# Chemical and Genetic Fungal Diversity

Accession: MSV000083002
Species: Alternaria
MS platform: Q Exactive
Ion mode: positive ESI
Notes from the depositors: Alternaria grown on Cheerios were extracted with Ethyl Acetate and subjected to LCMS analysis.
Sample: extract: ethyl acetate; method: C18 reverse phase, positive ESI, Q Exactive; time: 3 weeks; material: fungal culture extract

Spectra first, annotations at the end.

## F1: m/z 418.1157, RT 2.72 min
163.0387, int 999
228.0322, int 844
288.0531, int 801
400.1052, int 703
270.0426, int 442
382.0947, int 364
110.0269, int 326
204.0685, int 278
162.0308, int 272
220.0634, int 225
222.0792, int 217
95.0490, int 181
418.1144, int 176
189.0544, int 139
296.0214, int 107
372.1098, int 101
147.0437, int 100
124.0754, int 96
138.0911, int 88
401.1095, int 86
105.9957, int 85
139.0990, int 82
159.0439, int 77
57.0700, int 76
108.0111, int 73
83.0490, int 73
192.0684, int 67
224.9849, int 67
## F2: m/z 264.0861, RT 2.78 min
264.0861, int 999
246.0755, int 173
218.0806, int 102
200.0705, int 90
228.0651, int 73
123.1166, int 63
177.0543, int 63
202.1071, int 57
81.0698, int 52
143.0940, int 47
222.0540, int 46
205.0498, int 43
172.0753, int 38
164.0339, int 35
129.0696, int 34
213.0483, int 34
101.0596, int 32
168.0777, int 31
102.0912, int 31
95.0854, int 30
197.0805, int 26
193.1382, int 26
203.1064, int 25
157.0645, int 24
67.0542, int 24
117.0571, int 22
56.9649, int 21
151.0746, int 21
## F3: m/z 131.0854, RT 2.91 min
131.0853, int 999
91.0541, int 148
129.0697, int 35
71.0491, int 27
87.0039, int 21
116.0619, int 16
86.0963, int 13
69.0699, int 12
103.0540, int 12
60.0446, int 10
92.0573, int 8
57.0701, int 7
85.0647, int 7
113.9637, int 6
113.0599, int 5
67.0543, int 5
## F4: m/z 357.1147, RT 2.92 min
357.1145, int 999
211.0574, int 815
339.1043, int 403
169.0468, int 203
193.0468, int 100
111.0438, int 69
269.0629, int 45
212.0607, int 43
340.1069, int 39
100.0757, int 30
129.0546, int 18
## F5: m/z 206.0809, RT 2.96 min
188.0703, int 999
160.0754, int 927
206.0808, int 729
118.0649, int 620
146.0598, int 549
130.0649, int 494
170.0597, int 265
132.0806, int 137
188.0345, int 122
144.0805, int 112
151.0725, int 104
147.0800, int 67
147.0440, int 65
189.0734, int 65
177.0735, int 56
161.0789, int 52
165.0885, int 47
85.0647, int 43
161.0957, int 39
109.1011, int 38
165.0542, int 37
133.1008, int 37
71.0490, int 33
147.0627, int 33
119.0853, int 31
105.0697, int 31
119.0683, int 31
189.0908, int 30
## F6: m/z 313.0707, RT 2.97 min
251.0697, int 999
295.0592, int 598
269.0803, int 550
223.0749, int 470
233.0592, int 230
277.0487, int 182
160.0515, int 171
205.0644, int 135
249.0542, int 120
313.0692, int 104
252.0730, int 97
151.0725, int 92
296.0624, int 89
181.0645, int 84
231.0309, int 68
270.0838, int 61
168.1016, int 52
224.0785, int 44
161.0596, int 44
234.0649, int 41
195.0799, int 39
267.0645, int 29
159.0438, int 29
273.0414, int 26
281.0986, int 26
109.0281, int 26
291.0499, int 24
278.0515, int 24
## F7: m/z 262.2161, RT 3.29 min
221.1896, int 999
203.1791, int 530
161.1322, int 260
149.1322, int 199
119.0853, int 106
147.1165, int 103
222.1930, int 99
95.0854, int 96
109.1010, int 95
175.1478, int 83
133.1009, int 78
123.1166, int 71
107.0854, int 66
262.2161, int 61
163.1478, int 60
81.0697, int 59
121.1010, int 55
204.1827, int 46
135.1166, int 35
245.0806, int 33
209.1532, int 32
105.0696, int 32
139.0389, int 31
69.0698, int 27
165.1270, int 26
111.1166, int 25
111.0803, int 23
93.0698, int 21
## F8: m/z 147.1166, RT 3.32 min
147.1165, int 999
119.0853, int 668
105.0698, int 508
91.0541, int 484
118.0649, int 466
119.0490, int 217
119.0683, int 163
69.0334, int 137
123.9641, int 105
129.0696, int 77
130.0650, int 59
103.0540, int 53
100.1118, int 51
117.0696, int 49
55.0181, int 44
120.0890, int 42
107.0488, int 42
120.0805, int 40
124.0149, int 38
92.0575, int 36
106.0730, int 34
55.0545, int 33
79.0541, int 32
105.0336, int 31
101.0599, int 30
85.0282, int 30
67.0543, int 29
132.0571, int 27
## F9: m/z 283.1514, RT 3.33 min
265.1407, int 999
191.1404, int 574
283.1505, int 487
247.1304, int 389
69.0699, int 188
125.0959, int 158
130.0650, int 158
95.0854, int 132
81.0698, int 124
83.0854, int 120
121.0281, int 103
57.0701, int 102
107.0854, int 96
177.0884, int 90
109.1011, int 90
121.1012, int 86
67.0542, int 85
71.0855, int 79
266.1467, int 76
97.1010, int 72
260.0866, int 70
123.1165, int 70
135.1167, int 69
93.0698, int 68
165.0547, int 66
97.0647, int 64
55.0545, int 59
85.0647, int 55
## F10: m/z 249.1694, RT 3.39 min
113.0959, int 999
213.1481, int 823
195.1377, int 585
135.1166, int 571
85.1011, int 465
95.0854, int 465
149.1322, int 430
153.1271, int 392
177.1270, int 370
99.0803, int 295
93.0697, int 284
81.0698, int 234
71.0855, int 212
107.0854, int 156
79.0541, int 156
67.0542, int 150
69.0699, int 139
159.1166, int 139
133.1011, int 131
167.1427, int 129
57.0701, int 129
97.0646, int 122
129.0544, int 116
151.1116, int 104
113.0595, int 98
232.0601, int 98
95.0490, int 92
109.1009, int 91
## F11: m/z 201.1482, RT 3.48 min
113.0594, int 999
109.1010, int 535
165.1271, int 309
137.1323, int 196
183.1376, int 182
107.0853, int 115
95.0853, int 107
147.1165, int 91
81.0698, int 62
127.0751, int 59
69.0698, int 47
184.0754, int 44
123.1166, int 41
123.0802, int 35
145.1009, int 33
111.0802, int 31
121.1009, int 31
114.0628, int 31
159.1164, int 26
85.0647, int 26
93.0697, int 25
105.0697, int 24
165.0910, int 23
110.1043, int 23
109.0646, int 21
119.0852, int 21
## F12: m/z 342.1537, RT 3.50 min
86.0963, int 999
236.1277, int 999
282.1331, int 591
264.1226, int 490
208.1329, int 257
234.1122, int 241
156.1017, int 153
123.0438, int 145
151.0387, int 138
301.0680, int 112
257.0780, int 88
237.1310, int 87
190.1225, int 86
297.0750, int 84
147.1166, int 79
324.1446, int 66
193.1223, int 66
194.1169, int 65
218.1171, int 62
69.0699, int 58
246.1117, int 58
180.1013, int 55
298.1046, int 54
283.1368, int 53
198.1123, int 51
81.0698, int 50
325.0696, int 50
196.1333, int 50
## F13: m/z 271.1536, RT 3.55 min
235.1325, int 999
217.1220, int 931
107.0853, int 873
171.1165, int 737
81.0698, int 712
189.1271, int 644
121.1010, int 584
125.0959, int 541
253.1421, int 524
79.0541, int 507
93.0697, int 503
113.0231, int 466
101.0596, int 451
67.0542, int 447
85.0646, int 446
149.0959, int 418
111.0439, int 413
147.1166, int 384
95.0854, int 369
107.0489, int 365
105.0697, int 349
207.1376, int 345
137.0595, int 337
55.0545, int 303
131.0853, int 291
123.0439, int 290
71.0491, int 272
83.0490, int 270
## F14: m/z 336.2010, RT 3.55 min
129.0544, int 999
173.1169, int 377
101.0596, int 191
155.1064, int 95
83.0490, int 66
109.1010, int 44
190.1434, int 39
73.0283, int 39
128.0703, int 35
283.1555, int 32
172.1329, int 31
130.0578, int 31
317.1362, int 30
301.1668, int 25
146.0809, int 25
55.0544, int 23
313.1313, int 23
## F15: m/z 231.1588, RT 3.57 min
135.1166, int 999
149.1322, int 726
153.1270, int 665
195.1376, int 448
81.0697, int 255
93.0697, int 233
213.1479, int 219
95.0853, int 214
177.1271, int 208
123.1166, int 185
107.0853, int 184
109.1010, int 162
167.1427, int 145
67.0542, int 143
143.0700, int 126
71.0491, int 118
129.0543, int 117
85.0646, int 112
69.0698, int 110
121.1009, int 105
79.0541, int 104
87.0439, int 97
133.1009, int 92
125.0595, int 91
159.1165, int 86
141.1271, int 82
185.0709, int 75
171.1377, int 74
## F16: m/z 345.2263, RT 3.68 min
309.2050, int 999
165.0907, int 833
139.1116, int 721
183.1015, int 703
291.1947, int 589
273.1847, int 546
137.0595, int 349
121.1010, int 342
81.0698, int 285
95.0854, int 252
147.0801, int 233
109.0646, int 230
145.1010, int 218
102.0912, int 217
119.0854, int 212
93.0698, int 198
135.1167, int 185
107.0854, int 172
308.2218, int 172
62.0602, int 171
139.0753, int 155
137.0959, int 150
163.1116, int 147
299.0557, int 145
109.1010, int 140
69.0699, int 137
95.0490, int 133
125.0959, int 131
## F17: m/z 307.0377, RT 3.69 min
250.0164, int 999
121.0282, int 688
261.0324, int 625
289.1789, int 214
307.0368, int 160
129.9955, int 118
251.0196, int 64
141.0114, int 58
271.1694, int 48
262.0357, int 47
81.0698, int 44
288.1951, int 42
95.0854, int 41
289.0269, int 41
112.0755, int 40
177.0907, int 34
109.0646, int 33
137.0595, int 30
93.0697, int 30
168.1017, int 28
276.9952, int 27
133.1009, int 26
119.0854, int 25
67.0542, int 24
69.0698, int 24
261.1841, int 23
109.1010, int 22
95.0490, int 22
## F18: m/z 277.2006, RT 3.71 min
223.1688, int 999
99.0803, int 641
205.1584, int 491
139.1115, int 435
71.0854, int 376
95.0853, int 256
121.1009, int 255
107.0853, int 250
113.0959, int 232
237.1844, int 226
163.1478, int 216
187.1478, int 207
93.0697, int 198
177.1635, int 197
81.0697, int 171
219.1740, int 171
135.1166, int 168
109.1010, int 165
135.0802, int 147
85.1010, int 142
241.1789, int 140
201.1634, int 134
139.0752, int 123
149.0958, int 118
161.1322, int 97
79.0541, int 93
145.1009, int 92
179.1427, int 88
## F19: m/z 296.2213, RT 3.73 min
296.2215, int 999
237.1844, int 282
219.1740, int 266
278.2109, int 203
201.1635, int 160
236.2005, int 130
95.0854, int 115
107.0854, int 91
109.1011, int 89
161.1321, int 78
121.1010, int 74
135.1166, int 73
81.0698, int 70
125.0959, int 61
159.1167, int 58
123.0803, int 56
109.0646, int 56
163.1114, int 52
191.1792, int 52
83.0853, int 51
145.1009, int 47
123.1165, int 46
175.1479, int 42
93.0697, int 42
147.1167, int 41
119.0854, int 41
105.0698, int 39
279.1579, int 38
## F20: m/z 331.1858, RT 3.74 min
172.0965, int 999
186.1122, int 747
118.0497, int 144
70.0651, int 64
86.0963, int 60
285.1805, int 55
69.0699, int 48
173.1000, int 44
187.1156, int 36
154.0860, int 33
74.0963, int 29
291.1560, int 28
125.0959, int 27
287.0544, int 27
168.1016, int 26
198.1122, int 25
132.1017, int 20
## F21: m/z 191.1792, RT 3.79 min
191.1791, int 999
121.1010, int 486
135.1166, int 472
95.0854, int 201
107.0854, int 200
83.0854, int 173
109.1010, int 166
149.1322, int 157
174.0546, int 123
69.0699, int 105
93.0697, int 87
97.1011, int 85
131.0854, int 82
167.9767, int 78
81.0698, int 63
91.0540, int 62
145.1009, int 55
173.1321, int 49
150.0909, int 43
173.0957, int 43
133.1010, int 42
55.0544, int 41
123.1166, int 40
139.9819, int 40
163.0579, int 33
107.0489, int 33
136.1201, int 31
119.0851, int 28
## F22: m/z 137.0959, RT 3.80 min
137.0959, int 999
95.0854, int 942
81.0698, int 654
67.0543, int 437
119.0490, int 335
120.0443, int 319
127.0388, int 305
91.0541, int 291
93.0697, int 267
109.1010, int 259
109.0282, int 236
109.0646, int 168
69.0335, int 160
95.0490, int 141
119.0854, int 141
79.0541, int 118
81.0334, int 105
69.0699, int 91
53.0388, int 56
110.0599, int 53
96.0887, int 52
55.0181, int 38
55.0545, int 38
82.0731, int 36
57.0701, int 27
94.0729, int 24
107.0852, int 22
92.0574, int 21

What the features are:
F1 (418.1157): Level 4: C17H23NO9S | [M+H]+.
F2 (264.0861): Likely formula C13H13NO5 ([M+H]+, ion C13H14NO5+). Estimated probability 0.82.
Ranked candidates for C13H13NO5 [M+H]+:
  14% CC=CC=Cc1oc2c(c(=O)c1O)C(=O)NC2CO (in silico)
  86% something else
F3 (131.0854): Composition C10H11+; not identified further.
F4 (357.1147): Likely formula C14H22O9 ([M+Na]+, ion C14H22NaO9+).
F5 (206.0809): [M+H]+, C11H11NO3, O=C(O)C(O)Cc1c[nH]c2ccccc12, Indolelactic acid [level 2]
F6 (313.0707): Tentative: 4-(3,4-dihydroxyphenyl)-6,7-dihydroxynaphthalene-2-carboxylic acid (C17H12O6, [M+H]+), c1(-c2cc(C(=O)O)cc3cc(O)c(O)cc23)ccc(O)c(O)c1, or a close isomer.
F7 (262.2161): Composition C17H28NO+; not identified further.
F8 (147.1166): Composition C11H15+; not identified further. Possibly formed in the source. Estimated probability 0.91.
F9 (283.1514): Composition C13H24NaO5+; not identified further. Another ion of the same compound would help confirm this.
F10 (249.1694): Likely formula C12H24O5 ([M+H]+, ion C12H25O5+). Estimated probability 0.98.
F11 (201.1482): Likely formula C11H20O3 ([M+H]+, ion C11H21O3+). Estimated probability 0.97.
F12 (342.1537): Composition C16H24NO7+; not identified further. Estimated probability 0.99.
F13 (271.1536): Composition C14H23O5+; not identified further.
F14 (336.2010): Likely formula C15H26O7 ([M+NH4]+, ion C15H30NO7+). Estimated probability 1.00.
F15 (231.1588): Likely formula C12H22O4 ([M+H]+, ion C12H23O4+).
F16 (345.2263): Likely formula C18H32O6 ([M+H]+, ion C18H33O6+).
F17 (307.0377): Likely formula C13H10N2O5S ([M+H]+, ion C13H11N2O5S+).
F18 (277.2006): Likely formula C14H28O5 ([M+H]+, ion C14H29O5+). Estimated probability 0.98.
F19 (296.2213): Composition C17H30NO3+; not identified further.
F20 (331.1858): Likely formula C15H26N2O6 ([M+H]+, ion C15H27N2O6+).
F21 (191.1792): Composition C14H23+; not identified further. Estimated probability 1.00.
F22 (137.0959): Composition C9H13O+; not identified further.
